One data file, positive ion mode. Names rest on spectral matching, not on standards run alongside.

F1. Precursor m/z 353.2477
strong (>30%): 353.2479 [precursor]
medium (5-30%): 81.0699 [C6H9+] 131.0848 [C10H11+] 157.1009 [C12H13+] 159.1164 [C12H15+] 197.1317 [C15H17+] 211.1479 [C16H19+] 225.1641 [C17H21+] 243.1377 [C16H19O2+] 307.2405 335.2378 [C24H31O+ (loss of H2O)]
weak (<5%): 54.9873 95.0855 [C7H11+] 145.1001 [C11H13+] 171.1158 [C13H15+] 173.1327 [C13H17+] 243.7303 293.0815 307.9487 317.2254 [C24H29+ (loss of 2 H2O)] 336.2394
ID: The ion is C24H33O2+. Likely class: Steroids and steroid derivatives. Confidence 0.96. RT = 4.0 min

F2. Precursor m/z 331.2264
strong (>30%): 81.0699 [C6H9+] 95.0856 [C7H11+] 149.1329 [C11H17+] 173.1322 [C13H17+] 191.1428 [C13H19O+] 201.1271 [C14H17O+] 219.1376 [C14H19O2+] 237.1481 [C14H21O3+ (loss of C7H10)] 255.1591 315.1610
medium (5-30%): 67.0545 [C5H7+] 79.0543 [C6H7+] 93.0699 [C7H9+] 105.0699 [C8H9+] 107.0491 [C7H7O+] 107.0855 [C8H11+] 109.0649 [C7H9O+] 109.1006 [C8H13+] 119.0854 [C9H11+] 121.0649 [C8H9O+] 121.1009 [C9H13+] 123.0803 [C8H11O+] 131.0856 [C10H11+] 135.0802 [C9H11O+] 145.1010 [C11H13+] 147.1167 [C11H15+] 153.0916 [C9H13O2+] 159.1167 [C12H15+] 177.1274 [C12H17O+] 183.1180 195.1382 [C12H19O2+] 209.1537 [C13H21O2+] 287.1314 331.2261 [precursor]
weak (<5%): 85.0649 [C5H9O+] 157.1010 [C12H13+]
ID: The ion is C21H31O3+. Confidence 0.92. RT = 3.8 min

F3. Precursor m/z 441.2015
strong (>30%): 177.0545 [C10H9O3+] 265.1543 [C14H21N2O3+]
medium (5-30%): 145.0282 [C9H5O2+]
weak (<5%): 155.1741 178.0581 237.8655 248.1276 [C14H18NO3+] 437.3199
ID: C24H28N2O6, [M+H]+: Diferuloyl putrescine or an isomer (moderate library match). c1c(C=CC(=O)NCCCCNC(=O)C=Cc2ccc(O)c(OC)c2)ccc(O)c1OC. Class: Benzenoids / Phenols. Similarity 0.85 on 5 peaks. RT = 3.7 min

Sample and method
Organism or sample type: Rattus
Mass spectrometer: Q Exactive
Preparation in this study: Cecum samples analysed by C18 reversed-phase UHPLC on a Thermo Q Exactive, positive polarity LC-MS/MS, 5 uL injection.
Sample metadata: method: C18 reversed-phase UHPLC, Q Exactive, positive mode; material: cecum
Data set: SEED - Rat Cecum
Keywords: SEED, CMI, rat, cecum
